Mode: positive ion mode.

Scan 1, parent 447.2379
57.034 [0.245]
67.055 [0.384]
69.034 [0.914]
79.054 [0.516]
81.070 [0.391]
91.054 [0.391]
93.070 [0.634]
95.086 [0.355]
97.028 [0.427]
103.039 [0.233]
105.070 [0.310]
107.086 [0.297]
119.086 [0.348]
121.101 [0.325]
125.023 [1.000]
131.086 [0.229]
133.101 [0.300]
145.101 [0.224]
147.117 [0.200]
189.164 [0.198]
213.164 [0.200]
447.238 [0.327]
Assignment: Composition C25H35O7+; not identified further. Confidence 1.00. Retention time: 5.9 min.
Peak formulas, by exact mass: 57.034: C3H5O+; 67.055: C5H7+; 69.034: C4H5O+; 79.054: C6H7+; 81.070: C6H9+; 91.054: C7H7+; 93.070: C7H9+; 95.086: C7H11+; 97.028: C5H5O2+; 103.039: C4H7O3+; 105.070: C8H9+; 107.086: C8H11+; 119.086: C9H11+; 125.023: C6H5O3+; 131.086: C10H11+; 145.101: C11H13+; 189.164: C14H21+; 213.164: C16H21+; 447.238: C25H35O7+ (precursor)

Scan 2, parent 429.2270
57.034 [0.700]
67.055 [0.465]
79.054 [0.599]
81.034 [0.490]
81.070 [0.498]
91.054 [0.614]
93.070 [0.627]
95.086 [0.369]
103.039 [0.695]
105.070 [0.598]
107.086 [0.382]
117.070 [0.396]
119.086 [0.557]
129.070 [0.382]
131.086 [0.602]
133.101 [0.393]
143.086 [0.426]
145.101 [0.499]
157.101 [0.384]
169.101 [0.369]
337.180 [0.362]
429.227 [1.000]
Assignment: Composition C25H33O6+; not identified further. Confidence 0.98. Retention time: 5.9 min.
Peak formulas, by exact mass: 57.034: C3H5O+; 67.055: C5H7+; 79.054: C6H7+; 81.034: C5H5O+; 81.070: C6H9+; 91.054: C7H7+; 93.070: C7H9+; 95.086: C7H11+; 103.039: C4H7O3+; 105.070: C8H9+; 107.086: C8H11+; 117.070: C9H9+; 119.086: C9H11+; 129.070: C10H9+; 131.086: C10H11+; 143.086: C11H11+; 145.101: C11H13+; 157.101: C12H13+; 169.101: C13H13+; 337.180: C22H25O3+ loss of C3H8O3; 429.227: C25H33O6+ (precursor)

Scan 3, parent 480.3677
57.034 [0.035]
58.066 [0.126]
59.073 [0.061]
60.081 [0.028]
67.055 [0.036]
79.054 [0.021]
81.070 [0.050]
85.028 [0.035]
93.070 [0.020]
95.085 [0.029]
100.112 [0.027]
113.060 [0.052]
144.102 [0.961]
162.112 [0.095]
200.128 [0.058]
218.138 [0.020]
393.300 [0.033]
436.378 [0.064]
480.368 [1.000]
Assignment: Best ion formula, uncertain: C28H50NO5+. Confidence 0.51. Retention time: 6.4 min.
Peak formulas, by exact mass: 58.066: C3H8N+; 81.070: C6H9+; 113.060: C6H9O2+; 144.102: C7H14NO2+; 162.112: C7H16NO3+; 200.128: C10H18NO3+; 436.378: C27H50NO3+ loss of CO2; 480.368: C28H50NO5+ (precursor)

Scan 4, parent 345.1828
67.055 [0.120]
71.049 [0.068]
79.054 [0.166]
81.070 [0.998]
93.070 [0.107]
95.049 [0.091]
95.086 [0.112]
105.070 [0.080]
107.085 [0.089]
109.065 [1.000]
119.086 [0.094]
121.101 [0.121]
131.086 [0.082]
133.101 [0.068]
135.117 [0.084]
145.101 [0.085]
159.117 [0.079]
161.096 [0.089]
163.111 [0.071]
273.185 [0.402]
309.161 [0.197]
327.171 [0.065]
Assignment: The ion is best explained as C18H30ClO4+. Retention time: 5.7 min.
Peak formulas, by exact mass: 67.055: C5H7+; 71.049: C4H7O+; 79.054: C6H7+; 81.070: C6H9+; 93.070: C7H9+; 95.049: C6H7O+; 95.086: C7H11+; 105.070: C8H9+; 107.085: C8H11+; 109.065: C7H9O+; 119.086: C9H11+; 131.086: C10H11+; 145.101: C11H13+; 159.117: C12H15+ loss of C6H15ClO4; 161.096: C11H13O+ loss of C7H17ClO3; 163.111: C11H15O+ loss of C7H15ClO3; 273.185: C18H25O2+ loss of H5ClO2; 309.161: C18H26ClO2+ loss of 2 H2O; 327.171: C18H28ClO3+ loss of H2O

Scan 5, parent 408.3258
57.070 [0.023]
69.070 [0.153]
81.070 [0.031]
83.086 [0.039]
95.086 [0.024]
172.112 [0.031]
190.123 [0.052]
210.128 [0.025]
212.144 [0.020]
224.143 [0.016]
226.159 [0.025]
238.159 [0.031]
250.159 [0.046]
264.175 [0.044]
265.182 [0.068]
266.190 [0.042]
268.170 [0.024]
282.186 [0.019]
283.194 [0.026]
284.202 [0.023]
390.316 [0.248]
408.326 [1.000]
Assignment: Best ion formula, uncertain: C28H42NO+. Confidence 0.70. Retention time: 6.2 min.
Peak formulas, by exact mass: 57.070: C4H9+; 69.070: C5H9+; 81.070: C6H9+; 83.086: C6H11+; 95.086: C7H11+; 172.112: C12H14N+; 190.123: C12H16NO+; 210.128: C15H16N+ loss of C13H26O; 212.144: C15H18N+ loss of C13H24O; 224.143: C16H18N+ loss of C12H24O; 226.159: C16H20N+ loss of C12H22O; 238.159: C17H20N+ loss of C11H22O; 250.159: C18H20N+ loss of C10H22O; 264.175: C19H22N+ loss of C9H20O; 265.182: C19H23N+•; 266.190: C19H24N+ loss of C9H18O; 268.170: C18H22NO+ loss of C10H20; 283.194: C19H25NO+•; 390.316: C28H40N+ loss of H2O; 408.326: C28H42NO+ (precursor)

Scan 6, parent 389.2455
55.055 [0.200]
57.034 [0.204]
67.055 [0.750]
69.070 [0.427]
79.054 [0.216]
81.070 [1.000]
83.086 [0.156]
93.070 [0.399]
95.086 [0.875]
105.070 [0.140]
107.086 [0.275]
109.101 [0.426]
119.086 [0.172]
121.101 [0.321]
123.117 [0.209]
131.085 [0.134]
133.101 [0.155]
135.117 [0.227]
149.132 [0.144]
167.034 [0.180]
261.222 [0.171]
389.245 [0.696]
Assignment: Formula only (level 4): C22H38O3, [M+K]+. Retention time: 5.5 min.
Peak formulas, by exact mass: 55.055: C4H7+; 57.034: C3H5O+; 67.055: C5H7+; 69.070: C5H9+; 79.054: C6H7+; 81.070: C6H9+; 83.086: C6H11+; 93.070: C7H9+; 95.086: C7H11+; 105.070: C8H9+; 107.086: C8H11+; 109.101: C8H13+; 119.086: C9H11+; 123.117: C9H15+; 131.085: C10H11+; 149.132: C11H17+; 261.222: C18H29O+ loss of C4H9KO2; 389.245: C22H38KO3+ (precursor)

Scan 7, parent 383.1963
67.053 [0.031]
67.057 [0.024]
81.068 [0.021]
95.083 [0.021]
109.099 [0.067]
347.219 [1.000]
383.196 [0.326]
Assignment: C19H33ClNaO4+; most likely C19H33ClO4 as [M+Na]+. No structure assigned. Confidence 0.95. Retention time: 6.6 min.
Peak formulas, by exact mass: 347.219: C19H32NaO4+ loss of HCl; 383.196: C19H33ClNaO4+ (precursor)

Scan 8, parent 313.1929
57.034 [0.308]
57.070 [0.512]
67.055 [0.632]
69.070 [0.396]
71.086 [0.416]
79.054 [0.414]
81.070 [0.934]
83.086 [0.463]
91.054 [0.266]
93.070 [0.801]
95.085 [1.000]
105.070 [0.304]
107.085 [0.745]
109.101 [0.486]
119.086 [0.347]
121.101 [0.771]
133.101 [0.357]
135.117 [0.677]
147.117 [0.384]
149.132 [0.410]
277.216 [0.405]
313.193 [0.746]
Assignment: Precursor ion composition C18H30ClO2+; no structure assigned. Retention time: 6.3 min.
Peak formulas, by exact mass: 57.034: C3H5O+; 57.070: C4H9+; 67.055: C5H7+; 69.070: C5H9+; 71.086: C5H11+; 79.054: C6H7+; 81.070: C6H9+; 83.086: C6H11+; 91.054: C7H7+; 93.070: C7H9+; 95.085: C7H11+; 105.070: C8H9+; 107.085: C8H11+; 109.101: C8H13+; 119.086: C9H11+ loss of C9H19ClO2; 149.132: C11H17+ loss of C7H13ClO2; 277.216: C18H29O2+ loss of HCl; 313.193: C18H30ClO2+ (precursor)

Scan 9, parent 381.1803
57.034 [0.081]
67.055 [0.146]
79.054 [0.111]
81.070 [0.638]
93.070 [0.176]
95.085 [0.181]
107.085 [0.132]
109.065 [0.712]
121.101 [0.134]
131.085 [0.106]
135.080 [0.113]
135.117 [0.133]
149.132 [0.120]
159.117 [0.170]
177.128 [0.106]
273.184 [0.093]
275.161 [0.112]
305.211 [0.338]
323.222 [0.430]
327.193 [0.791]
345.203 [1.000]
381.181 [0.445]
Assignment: C19H31ClNaO4+; most likely C19H31ClO4 as [M+Na]+. No structure assigned. Confidence 0.95. Retention time: 6.5 min.
Peak formulas, by exact mass: 57.034: C3H5O+; 67.055: C5H7+; 79.054: C6H7+; 81.070: C6H9+; 93.070: C7H9+; 95.085: C7H11+; 107.085: C8H11+; 109.065: C7H9O+; 131.085: C10H11+; 135.080: C9H11O+; 149.132: C11H17+; 159.117: C12H15+; 177.128: C12H17O+; 273.184: C18H25O2+ loss of CH6ClNaO2; 275.161: C15H24NaO3+ loss of C4H7ClO; 305.211: C19H29O3+ loss of H2ClNaO; 323.222: C19H31O4+ loss of ClNa; 345.203: C19H30NaO4+ loss of HCl; 381.181: C19H31ClNaO4+ (precursor)

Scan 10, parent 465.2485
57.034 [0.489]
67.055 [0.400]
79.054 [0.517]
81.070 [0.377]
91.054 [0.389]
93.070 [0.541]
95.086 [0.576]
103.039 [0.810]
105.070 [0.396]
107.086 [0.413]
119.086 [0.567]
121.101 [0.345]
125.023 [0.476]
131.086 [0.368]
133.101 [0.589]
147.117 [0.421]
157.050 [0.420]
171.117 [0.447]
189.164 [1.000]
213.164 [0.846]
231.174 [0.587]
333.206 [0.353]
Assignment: Composition C25H37O8+; not identified further. Confidence 1.00. Retention time: 5.9 min.
Peak formulas, by exact mass: 57.034: C3H5O+; 67.055: C5H7+; 79.054: C6H7+; 81.070: C6H9+; 91.054: C7H7+; 93.070: C7H9+; 95.086: C7H11+; 103.039: C4H7O3+; 105.070: C8H9+; 107.086: C8H11+; 119.086: C9H11+; 125.023: C6H5O3+; 131.086: C10H11+; 157.050: C7H9O4+; 171.117: C13H15+; 189.164: C14H21+; 213.164: C16H21+; 231.174: C16H23O+; 333.206: C20H29O4+ loss of C5H8O4

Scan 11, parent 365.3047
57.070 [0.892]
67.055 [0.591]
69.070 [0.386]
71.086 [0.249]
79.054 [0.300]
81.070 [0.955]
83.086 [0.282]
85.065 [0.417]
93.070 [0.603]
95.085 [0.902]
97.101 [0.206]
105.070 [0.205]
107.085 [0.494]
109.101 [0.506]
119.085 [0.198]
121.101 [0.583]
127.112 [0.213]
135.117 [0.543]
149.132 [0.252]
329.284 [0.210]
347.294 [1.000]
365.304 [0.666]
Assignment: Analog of FA 20:3; mass difference +58.0419, +C3H6O. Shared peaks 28, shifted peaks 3. Likely C23H40O3, observed as [M+H]+. The scaffold is a hypothesis. Retention time: 5.2 min.
Peak formulas, by exact mass: 57.070: C4H9+; 67.055: C5H7+; 69.070: C5H9+; 71.086: C5H11+; 79.054: C6H7+; 81.070: C6H9+; 83.086: C6H11+; 85.065: C5H9O+; 93.070: C7H9+; 95.085: C7H11+; 97.101: C7H13+; 105.070: C8H9+; 107.085: C8H11+; 109.101: C8H13+; 119.085: C9H11+; 127.112: C8H15O+; 149.132: C11H17+; 329.284: C23H37O+ loss of 2 H2O; 347.294: C23H39O2+ loss of H2O; 365.304: C23H41O3+ (precursor)

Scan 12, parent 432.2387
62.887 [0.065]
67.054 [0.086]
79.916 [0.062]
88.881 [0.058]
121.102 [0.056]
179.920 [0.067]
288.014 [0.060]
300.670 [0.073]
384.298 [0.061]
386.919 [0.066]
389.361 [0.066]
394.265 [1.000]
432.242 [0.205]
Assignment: No confident match or formula. Retention time: 6.3 min.

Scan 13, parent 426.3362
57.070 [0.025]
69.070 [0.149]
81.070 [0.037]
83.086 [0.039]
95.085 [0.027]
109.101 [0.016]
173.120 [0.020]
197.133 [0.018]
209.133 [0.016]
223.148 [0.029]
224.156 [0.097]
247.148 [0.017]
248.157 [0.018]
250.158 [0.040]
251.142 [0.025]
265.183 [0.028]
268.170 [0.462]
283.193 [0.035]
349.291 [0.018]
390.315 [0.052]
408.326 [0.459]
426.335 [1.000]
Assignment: The ion is best explained as C28H44NO2+. Retention time: 5.4 min.
Peak formulas, by exact mass: 57.070: C4H9+; 69.070: C5H9+; 81.070: C6H9+; 83.086: C6H11+; 95.085: C7H11+; 197.133: C15H17+; 223.148: C17H19+; 224.156: C17H20+•; 268.170: C18H22NO+ loss of C10H22O; 390.315: C28H40N+ loss of 2 H2O; 408.326: C28H42NO+ loss of H2O; 426.335: C28H44NO2+ (precursor)

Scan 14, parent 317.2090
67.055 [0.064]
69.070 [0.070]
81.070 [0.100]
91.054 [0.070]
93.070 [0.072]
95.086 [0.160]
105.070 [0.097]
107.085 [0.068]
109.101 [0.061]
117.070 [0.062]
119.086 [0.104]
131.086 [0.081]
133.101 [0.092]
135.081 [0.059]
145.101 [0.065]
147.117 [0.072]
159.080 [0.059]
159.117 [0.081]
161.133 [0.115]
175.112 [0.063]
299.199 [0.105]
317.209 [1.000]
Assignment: Composition C18H30NaO3+; not identified further. This ion alone may not settle the call. Confidence 0.96. Retention time: 6.1 min.
Peak formulas, by exact mass: 67.055: C5H7+; 69.070: C5H9+; 81.070: C6H9+; 91.054: C7H7+; 93.070: C7H9+; 95.086: C7H11+; 105.070: C8H9+; 107.085: C8H11+; 109.101: C8H13+; 117.070: C9H9+; 119.086: C9H11+ loss of C9H19NaO3; 131.086: C10H11+ loss of C8H19NaO3; 135.081: C9H11O+ loss of C9H19NaO2; 145.101: C11H13+ loss of C7H17NaO3; 159.080: C11H11O+ loss of C7H19NaO2; 159.117: C12H15+ loss of C6H15NaO3; 161.133: C12H17+ loss of C6H13NaO3; 175.112: C12H15O+ loss of C6H15NaO2; 299.199: C18H28NaO2+ loss of H2O; 317.209: C18H30NaO3+ (precursor)

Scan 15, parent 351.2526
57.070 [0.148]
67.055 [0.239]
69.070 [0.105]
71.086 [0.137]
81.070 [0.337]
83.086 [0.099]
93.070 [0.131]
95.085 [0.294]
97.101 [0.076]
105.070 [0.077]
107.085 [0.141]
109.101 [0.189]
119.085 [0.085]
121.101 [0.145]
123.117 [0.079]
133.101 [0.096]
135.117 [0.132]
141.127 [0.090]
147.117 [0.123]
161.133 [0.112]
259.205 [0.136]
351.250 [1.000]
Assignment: Tentative: 10-Gingerol (C21H34O4, [M+H]+), CCCCCCCCCC(O)CC(=O)CCc1ccc(O)c(OC)c1, or a close isomer. Branching and double-bond position are not determined by this spectrum. (Benzenoids / Phenols). Retention time: 6.5 min.
Peak formulas, by exact mass: 57.070: C4H9+; 67.055: C5H7+; 69.070: C5H9+; 71.086: C5H11+; 81.070: C6H9+; 83.086: C6H11+; 93.070: C7H9+; 95.085: C7H11+; 97.101: C7H13+; 105.070: C8H9+; 107.085: C8H11+; 109.101: C8H13+; 119.085: C9H11+; 123.117: C9H15+; 351.250: C21H35O4+ (precursor)

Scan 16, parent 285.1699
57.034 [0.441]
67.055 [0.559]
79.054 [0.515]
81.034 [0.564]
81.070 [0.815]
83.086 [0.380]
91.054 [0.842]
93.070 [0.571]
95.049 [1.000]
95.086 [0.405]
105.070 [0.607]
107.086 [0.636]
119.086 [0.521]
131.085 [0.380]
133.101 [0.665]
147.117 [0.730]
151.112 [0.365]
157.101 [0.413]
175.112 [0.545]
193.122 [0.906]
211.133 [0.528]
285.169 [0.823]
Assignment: Composition C15H25O5+; not identified further. Confidence 1.00. Retention time: 5.7 min.
Peak formulas, by exact mass: 57.034: C3H5O+; 67.055: C5H7+; 79.054: C6H7+; 81.034: C5H5O+; 81.070: C6H9+; 83.086: C6H11+; 91.054: C7H7+ loss of C8H18O5; 93.070: C7H9+ loss of C8H16O5; 95.049: C6H7O+ loss of C9H18O4; 95.086: C7H11+ loss of C8H14O5; 105.070: C8H9+ loss of C7H16O5; 107.086: C8H11+ loss of C7H14O5; 119.086: C9H11+ loss of C6H14O5; 131.085: C10H11+ loss of C5H14O5; 151.112: C10H15O+ loss of C5H10O4; 157.101: C12H13+ loss of C3H12O5; 175.112: C12H15O+ loss of C3H10O4; 193.122: C12H17O2+ loss of C3H8O3; 211.133: C12H19O3+ loss of C3H6O2; 285.169: C15H25O5+ (precursor)

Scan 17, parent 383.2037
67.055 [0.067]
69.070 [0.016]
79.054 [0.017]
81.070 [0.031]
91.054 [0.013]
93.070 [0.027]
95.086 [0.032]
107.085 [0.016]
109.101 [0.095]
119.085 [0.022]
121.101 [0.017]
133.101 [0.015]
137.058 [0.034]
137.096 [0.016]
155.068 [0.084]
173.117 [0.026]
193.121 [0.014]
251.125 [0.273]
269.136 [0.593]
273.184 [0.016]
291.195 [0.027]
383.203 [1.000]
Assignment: C18H32NaO7+; most likely C18H32O7 as [M+Na]+. No structure assigned. Confidence 0.95. Retention time: 5.5 min.
Candidates for C18H32O7 [M+Na]+, with the chance of each: CC1OC(OC2CCC(OC3CCC(O)OC3C)OC2C)CCC1O 5%; Stagonosporaic acid B, CCC(C)C(O)C(=O)OC(C(=O)OC(C(=O)O)C(C)CC)C(C)CC 4%; CCCC(O)CC(=O)OC(CCC)CC(=O)OC(CCC)CC(=O)O (in silico) 4%; not listed 87%
Peak formulas, by exact mass: 67.055: C5H7+; 81.070: C6H9+; 93.070: C7H9+; 95.086: C7H11+; 109.101: C8H13+; 137.058: C6H10NaO2+; 155.068: C6H12NaO3+; 173.117: C9H17O3+; 251.125: C12H20NaO4+ loss of C6H12O3; 269.136: C12H22NaO5+ loss of C6H10O2; 291.195: C18H27O3+ loss of H5NaO4; 383.203: C18H32NaO7+ (precursor)

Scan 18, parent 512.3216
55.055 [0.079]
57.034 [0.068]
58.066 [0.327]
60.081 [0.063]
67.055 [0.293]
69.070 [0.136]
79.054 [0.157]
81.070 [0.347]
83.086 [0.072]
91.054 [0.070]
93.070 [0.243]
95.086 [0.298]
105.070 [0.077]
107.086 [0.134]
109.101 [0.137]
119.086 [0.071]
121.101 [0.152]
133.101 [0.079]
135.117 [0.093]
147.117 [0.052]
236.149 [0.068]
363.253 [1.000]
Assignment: Composition C27H46NO8+; not identified further. Confidence 0.90. Retention time: 6.7 min.
Peak formulas, by exact mass: 55.055: C4H7+; 57.034: C3H5O+; 67.055: C5H7+; 69.070: C5H9+; 79.054: C6H7+; 81.070: C6H9+; 83.086: C6H11+; 91.054: C7H7+; 93.070: C7H9+; 95.086: C7H11+; 105.070: C8H9+; 107.086: C8H11+; 109.101: C8H13+; 119.086: C9H11+; 236.149: C10H22NO5+; 363.253: C22H35O4+ loss of C5H11NO4

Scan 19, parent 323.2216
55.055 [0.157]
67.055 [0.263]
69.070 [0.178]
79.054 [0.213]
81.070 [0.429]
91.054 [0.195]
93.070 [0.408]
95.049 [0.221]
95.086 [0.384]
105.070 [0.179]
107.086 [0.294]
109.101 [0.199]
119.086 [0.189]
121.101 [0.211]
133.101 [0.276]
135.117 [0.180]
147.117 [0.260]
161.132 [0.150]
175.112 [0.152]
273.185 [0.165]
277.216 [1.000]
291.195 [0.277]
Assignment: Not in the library, but it fragments like FA 18:3;O offset by +27.9949 = +CO. (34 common, 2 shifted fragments) That gives C19H30O4 ([M+H]+). Treat the relationship as a lead only. Retention time: 6.8 min.
Peak formulas, by exact mass: 55.055: C4H7+; 67.055: C5H7+; 69.070: C5H9+; 79.054: C6H7+; 81.070: C6H9+; 91.054: C7H7+; 93.070: C7H9+; 95.049: C6H7O+; 95.086: C7H11+; 105.070: C8H9+; 107.086: C8H11+; 109.101: C8H13+; 119.086: C9H11+; 161.132: C12H17+ loss of C7H14O4; 175.112: C12H15O+ loss of C7H16O3; 277.216: C18H29O2+ loss of CH2O2

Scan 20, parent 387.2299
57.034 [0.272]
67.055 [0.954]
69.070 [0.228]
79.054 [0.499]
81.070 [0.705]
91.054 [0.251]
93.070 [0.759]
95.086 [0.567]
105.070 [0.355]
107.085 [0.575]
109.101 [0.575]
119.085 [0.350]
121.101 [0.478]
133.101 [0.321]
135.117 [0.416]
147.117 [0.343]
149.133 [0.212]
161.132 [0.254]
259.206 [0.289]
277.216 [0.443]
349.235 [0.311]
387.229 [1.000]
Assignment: C22H36KO3+ fits the precursor and fragments; [M+K]+ of C22H36O3. Structure not assigned. Retention time: 6.5 min.
Peak formulas, by exact mass: 57.034: C3H5O+; 67.055: C5H7+; 69.070: C5H9+; 79.054: C6H7+; 81.070: C6H9+; 91.054: C7H7+; 93.070: C7H9+; 95.086: C7H11+; 105.070: C8H9+; 107.085: C8H11+; 109.101: C8H13+; 119.085: C9H11+; 149.133: C11H17+; 161.132: C12H17+; 259.206: C18H27O+ loss of C4H9KO2; 277.216: C18H29O2+ loss of C4H7KO; 387.229: C22H36KO3+ (precursor)

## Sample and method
Source given for the study: environmental samples
MS platform: Q Exactive
Sample: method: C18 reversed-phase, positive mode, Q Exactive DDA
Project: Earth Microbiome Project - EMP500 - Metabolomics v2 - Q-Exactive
